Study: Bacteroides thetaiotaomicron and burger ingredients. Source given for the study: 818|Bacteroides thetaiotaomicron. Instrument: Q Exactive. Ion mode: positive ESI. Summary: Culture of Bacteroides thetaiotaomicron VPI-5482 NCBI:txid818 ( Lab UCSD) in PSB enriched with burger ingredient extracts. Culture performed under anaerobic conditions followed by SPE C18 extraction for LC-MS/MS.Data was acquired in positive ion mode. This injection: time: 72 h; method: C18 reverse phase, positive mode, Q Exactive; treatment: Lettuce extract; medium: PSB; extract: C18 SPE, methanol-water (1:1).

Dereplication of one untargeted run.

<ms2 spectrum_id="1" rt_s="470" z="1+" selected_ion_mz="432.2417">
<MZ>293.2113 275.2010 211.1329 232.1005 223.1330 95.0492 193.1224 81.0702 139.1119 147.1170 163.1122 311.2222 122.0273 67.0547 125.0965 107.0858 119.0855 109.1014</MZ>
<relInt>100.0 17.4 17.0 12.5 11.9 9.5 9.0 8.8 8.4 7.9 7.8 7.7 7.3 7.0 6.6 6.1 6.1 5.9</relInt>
<ann>"C18H29O3+" "C18H27O2+" "C12H19O3+" "C10H18NO3S+" "C13H19O3+" "C6H7O+" "C12H17O2+" "C6H9+" "C9H15O+" "C11H15+" "C11H15O+" "C18H31O4+" "C3H8NO2S+" "C5H7+" "C8H13O+" "C8H11+" "C9H11+" "C8H13+"</ann>
</ms2>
C21H38NO6S+; most likely C21H37NO6S as [M+H]+. No structure assigned.

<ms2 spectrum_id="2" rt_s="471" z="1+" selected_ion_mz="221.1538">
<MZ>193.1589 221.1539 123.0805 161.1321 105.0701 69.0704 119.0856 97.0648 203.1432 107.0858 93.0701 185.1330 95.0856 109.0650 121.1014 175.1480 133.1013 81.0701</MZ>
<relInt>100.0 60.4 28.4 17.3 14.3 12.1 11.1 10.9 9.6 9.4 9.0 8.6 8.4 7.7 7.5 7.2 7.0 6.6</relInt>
<ann>"C13H21O+" "C14H21O2+ (precursor)" "C8H11O+" "C12H17+" "C8H9+" "C5H9+" "C9H11+" "C6H9O+" "C14H19O+" "C8H11+" "C7H9+" "C14H17+" "C7H11+" "C7H9O+" "C9H13+" "C13H19+" "C10H13+" "C6H9+"</ann>
</ms2>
The ion is C14H21O2+.

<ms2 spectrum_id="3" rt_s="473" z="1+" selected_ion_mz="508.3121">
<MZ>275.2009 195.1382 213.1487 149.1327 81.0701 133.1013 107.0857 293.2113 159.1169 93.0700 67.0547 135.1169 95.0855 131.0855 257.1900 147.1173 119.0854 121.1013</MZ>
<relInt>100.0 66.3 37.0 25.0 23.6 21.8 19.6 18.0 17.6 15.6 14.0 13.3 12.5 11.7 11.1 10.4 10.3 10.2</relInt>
<ann>"C18H27O2+" "C12H19O2+" "C12H21O3+" "C11H17+" "C6H9+" "C10H13+" "C8H11+" "" "C12H15+" "C7H9+" "C5H7+" "C10H15+" "C7H11+" "C10H11+" "C18H25O+" "C11H15+" "C9H11+" "C9H13+"</ann>
</ms2>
C24H46NO10+; most likely C24H42O10 as [M+NH4]+. No structure assigned.

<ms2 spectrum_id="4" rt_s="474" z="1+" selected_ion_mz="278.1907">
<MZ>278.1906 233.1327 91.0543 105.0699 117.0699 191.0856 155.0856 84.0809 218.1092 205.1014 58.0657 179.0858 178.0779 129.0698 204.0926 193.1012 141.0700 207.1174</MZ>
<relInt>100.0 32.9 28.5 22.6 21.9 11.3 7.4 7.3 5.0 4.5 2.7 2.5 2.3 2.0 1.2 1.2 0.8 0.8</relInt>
<ann>"C20H24N+ (precursor)" "C18H17+" "C7H7+ benzyl/tropylium" "C8H9+" "C9H9+" "C15H11+" "C12H11+" "C5H10N+" "C17H14+•" "C16H13+ from *C=C1c2ccccc2CCc2ccccc21" "C3H8N+ dimethyliminium" "C14H11+" "" "C10H9+" "" "C15H13+" "C11H9+" "C16H15+ from *C=C1c2ccccc2CCc2ccccc21"</ann>
</ms2>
C20H23N, seen as [M+H]+. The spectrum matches Amitriptyline, CN(C)CCC=C1c2ccccc2CCc2ccccc21 (MSI level 2).

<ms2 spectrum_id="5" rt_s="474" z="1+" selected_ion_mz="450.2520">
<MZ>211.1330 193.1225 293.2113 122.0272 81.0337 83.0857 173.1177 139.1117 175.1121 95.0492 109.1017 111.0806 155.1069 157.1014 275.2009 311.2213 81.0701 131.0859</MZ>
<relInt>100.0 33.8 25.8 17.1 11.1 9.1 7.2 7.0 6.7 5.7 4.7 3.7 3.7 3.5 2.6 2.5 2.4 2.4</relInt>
<ann>"C12H19O3+" "C12H17O2+" "C18H29O3+" "C3H8NO2S+" "C5H5O+" "C6H11+" "C9H17O3+" "C9H15O+" "C12H15O+" "C6H7O+" "C8H13+" "" "" "" "" "" "" ""</ann>
</ms2>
C21H40NO7S+; most likely C21H39NO7S as [M+H]+. No structure assigned.

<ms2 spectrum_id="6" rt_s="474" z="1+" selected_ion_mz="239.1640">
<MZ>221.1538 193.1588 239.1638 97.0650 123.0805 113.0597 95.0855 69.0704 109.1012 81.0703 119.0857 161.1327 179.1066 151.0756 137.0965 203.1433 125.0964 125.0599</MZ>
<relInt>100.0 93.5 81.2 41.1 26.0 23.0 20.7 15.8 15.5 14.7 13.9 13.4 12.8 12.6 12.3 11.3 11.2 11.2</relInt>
<ann>"C14H21O2+" "C13H21O+" "C14H23O3+ (precursor)" "C6H9O+" "C8H11O+" "C6H9O2+" "C7H11+" "C5H9+" "C8H13+" "C6H9+" "C9H11+" "C12H17+" "C11H15O2+" "C9H11O2+" "C9H13O+" "C14H19O+" "C8H13O+" "C7H9O2+"</ann>
</ms2>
The ion is C14H23O3+.

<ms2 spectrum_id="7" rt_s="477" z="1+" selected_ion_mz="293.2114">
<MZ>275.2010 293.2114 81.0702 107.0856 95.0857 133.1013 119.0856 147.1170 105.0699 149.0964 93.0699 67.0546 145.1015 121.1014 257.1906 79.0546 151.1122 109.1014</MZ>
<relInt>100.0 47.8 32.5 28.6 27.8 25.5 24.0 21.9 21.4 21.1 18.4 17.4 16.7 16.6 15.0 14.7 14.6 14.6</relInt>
<ann>"C18H27O2+" "C18H29O3+ (precursor)" "C6H9+" "C8H11+" "C7H11+" "C10H13+" "C9H11+" "C11H15+" "C8H9+" "C10H13O+" "C7H9+" "C5H7+" "C11H13+" "C9H13+" "C18H25O+" "C6H7+" "C10H15O+" "C8H13+"</ann>
</ms2>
The ion is C18H29O3+.

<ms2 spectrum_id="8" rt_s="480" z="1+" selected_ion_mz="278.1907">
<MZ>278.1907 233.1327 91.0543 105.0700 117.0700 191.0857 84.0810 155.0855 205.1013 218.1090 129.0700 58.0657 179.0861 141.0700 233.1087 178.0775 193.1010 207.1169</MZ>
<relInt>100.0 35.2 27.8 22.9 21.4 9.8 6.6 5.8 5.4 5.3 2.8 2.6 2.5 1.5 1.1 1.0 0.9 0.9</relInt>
<ann>"C20H24N+ (precursor)" "C18H17+" "C7H7+ benzyl/tropylium" "C8H9+" "C9H9+" "C15H11+" "C5H10N+" "C12H11+" "C16H13+ from *C=C1c2ccccc2CCc2ccccc21" "C17H14+•" "C10H9+" "C3H8N+ dimethyliminium" "C14H11+" "C11H9+" "" "" "C15H13+" "C16H15+ from *C=C1c2ccccc2CCc2ccccc21"</ann>
</ms2>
C20H23N, seen as [M+H]+. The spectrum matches Amitriptyline, CN(C)CCC=C1c2ccccc2CCc2ccccc21 (MSI level 2). A positional isomer or stereoisomer could give the same spectrum.

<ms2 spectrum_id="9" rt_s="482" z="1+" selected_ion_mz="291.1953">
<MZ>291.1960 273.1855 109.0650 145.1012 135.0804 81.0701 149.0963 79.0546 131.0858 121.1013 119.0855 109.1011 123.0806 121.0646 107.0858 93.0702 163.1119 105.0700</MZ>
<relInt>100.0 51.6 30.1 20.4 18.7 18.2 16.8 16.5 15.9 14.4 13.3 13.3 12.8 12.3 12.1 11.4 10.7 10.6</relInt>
<ann>"C18H27O3+ (precursor)" "C18H25O2+" "C7H9O+" "C11H13+" "C9H11O+" "C6H9+" "C10H13O+" "C6H7+" "C10H11+" "C9H13+" "C9H11+" "C8H13+" "C8H11O+" "C8H9O+" "C8H11+" "C7H9+" "C11H15O+" "C8H9+"</ann>
</ms2>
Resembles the [M+H-2H2O]+ spectrum of FA 18:2;O3 (m/z 293.2111); the precursor differs by -H2. That gives C18H27O3+. The link is tentative.

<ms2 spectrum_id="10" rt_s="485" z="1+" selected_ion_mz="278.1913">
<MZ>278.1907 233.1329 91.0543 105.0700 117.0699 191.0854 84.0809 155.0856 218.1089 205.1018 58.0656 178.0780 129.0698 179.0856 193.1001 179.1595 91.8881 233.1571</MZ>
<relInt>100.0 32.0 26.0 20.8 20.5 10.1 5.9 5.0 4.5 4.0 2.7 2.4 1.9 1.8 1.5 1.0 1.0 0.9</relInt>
<ann>"C20H24N+ (precursor)" "C18H17+" "C7H7+ benzyl/tropylium" "C8H9+" "C9H9+" "C15H11+" "C5H10N+" "C12H11+" "C17H14+•" "C16H13+ from *C=C1c2ccccc2CCc2ccccc21" "C3H8N+ dimethyliminium" "" "C10H9+" "C14H11+" "" "" "" ""</ann>
</ms2>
Putatively Amitriptyline (C20H23N, [M+H]+): CN(C)CCC=C1c2ccccc2CCc2ccccc21

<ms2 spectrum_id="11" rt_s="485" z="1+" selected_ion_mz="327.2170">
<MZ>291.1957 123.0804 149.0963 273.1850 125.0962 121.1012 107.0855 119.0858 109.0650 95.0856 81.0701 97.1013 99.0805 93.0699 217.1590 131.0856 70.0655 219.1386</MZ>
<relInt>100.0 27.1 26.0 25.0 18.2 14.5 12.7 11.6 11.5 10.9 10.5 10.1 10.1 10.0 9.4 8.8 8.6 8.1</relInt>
<ann>"C18H27O3+" "C8H11O+" "C10H13O+" "C18H25O2+" "C8H13O+" "C9H13+" "C8H11+" "C9H11+" "C7H9O+" "C7H11+" "C6H9+" "C7H13+" "C6H11O+" "C7H9+" "" "C10H11+" "" ""</ann>
</ms2>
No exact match. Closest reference: FA 18:2;O3 ([M+H-H2O]+ 311.2217), shifted by +15.9949 (+O). That gives C18H31O5+. The formula is firmer than the structure.

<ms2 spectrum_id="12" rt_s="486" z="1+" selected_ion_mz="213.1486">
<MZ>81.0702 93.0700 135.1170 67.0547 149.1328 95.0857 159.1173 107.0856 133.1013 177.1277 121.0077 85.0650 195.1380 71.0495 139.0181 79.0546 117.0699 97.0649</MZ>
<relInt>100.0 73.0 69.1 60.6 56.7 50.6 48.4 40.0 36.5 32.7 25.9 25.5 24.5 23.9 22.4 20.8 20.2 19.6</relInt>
<ann>"C6H9+" "C7H9+" "C10H15+" "C5H7+" "C11H17+" "C7H11+" "C12H15+" "C8H11+" "C10H13+" "C12H17O+" "" "C5H9O+" "C12H19O2+" "C4H7O+" "" "C6H7+" "C9H9+" "C6H9O+"</ann>
</ms2>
The ion is C12H21O3+.
